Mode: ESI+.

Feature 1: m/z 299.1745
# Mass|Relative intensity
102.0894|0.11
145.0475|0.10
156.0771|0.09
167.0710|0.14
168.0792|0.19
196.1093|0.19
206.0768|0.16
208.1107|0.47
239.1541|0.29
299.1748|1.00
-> Peaks explained: 239.1541 C16H19N2+, 208.1107 C15H14N+, 196.1093 C14H14N+. Ion formula C18H23N2O2+; adduct and structure open. Likely class: Ergoline and derivatives. It comes off at 2.7 min.

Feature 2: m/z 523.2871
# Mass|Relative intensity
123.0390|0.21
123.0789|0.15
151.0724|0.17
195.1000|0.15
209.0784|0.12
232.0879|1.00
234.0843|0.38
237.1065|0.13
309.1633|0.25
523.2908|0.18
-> Not annotated. It comes off at 5.5 min.

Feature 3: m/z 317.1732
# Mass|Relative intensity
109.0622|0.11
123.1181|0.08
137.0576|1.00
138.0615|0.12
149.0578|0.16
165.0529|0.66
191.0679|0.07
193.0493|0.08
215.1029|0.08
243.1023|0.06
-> Peaks explained: 193.0493 C10H9O4+, 191.0679 C11H11O3+, 165.0529 C9H9O3+, 149.0578 C9H9O2+, 137.0576 C8H9O2+. Formula C19H24O4, ion [M+H]+. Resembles 6-[(3E,5E,7S)-5,7-dimethyl-2-oxonona-3,5-dienyl]-2,4-dihydroxy-3-methylbenzaldehyde (CCC(C)C=C(C)C=CC(=O)Cc1cc(O)c(C)c(O)c1C=O) but not peak for peak; possibly an isomer. Could also be CCC(C)=CC(C)=CCC(=O)Cc1cc(O)c(C)c(O)c1C=O. Compound class: Organic oxygen compounds > Organooxygen compounds. It comes off at 5.0 min.

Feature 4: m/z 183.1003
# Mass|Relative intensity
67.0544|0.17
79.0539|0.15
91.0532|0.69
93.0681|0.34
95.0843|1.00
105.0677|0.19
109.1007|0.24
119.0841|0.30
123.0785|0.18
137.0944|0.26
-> Fragment formulas: 119.0841 C9H11+, 95.0843 C7H11+, 93.0681 C7H9+, 91.0532 C7H7+. Ion formula C10H15O3+; adduct and structure open. It comes off at 3.3 min.

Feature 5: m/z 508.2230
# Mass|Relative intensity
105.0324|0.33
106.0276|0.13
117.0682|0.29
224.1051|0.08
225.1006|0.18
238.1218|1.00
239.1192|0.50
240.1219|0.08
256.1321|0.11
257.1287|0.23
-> Ion formula C31H30N3O4+; adduct and structure open. Likely class: Carboxylic acids and derivatives. It comes off at 4.4 min.

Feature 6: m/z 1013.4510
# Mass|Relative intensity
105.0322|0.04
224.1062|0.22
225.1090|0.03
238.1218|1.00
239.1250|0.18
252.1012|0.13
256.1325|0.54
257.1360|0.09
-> Main product ions: 256.1325 C16H18NO2+, 238.1218 C16H16NO+. Ion formula C64H61N4O8+; adduct and structure open. Likely class: Carboxylic acids and derivatives. It comes off at 5.0 min.
Structure candidates for C32H30N2O4 [2M+H]+, most likely first: 0.30 Asperphenamate, O=C(NC(COC(=O)C(Cc1ccccc1)NC(=O)c1ccccc1)Cc1ccccc1)c1ccccc1; 0.06 Aurantiamide benzoate, O=C(NC(Cc1ccccc1)C(=O)NC(COC(=O)c1ccccc1)Cc1ccccc1)c1ccccc1; 0.64 something else

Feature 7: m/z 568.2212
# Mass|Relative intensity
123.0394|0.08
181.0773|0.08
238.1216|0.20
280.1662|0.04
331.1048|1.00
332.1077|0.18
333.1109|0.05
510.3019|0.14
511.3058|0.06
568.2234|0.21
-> Ion C34H31N3NaO4+, likely [M+Na]+ of C34H31N3O4; structure open. This ion alone may not settle the call. It comes off at 4.9 min.

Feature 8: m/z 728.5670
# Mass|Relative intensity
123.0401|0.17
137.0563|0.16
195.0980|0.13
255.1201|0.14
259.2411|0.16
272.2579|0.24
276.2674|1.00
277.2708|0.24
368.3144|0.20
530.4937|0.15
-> Fragment formulas: 368.3144 C22H42NO3+, 276.2674 C19H34N+, 272.2579 C16H34NO2+, 259.2411 C19H31+. Ion C41H78NO9+, likely [M+H]+ of C41H77NO9; structure open. Likely class: Sphingolipids. It comes off at 7.2 min.

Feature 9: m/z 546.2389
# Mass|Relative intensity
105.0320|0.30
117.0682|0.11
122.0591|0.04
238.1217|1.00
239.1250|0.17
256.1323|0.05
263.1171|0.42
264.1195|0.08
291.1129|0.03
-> Main product ions: 263.1171 C17H15N2O+, 256.1323 C16H18NO2+, 238.1217 C16H16NO+, 122.0591 C7H8NO+, 117.0682 C9H9+, 105.0320 C7H5O+. Ion formula C34H32N3O4+; adduct and structure open. It comes off at 4.8 min.

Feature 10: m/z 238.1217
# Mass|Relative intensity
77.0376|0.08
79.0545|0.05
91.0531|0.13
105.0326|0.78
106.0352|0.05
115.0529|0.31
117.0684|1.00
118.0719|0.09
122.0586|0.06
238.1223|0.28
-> Peaks explained: 117.0684 C9H9+, 105.0326 C7H5O+. Ion formula C16H16NO+; adduct and structure open. It comes off at 5.0 min.

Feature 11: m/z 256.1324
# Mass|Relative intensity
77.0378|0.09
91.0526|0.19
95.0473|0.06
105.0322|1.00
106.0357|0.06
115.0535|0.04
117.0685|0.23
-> Assigned ions: 117.0685 C9H9+, 115.0535 C9H7+, 105.0322 C7H5O+, 95.0473 C6H7O+, 91.0526 C7H7+, 77.0378 C6H5+. Ion formula C16H18NO2+; adduct and structure open. Likely class: Benzene and substituted derivatives. It comes off at 4.9 min.

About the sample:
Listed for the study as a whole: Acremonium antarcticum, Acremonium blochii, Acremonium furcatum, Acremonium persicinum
MS platform: impact HD
Study design: Fungal isolates from a culture collection were grown on a Cheerios-based medium and profiled by LC-MS/MS for molecular networking. The runs include many fungal isolates, medium-only Cheerios controls, blanks and pooled QC.
Preparation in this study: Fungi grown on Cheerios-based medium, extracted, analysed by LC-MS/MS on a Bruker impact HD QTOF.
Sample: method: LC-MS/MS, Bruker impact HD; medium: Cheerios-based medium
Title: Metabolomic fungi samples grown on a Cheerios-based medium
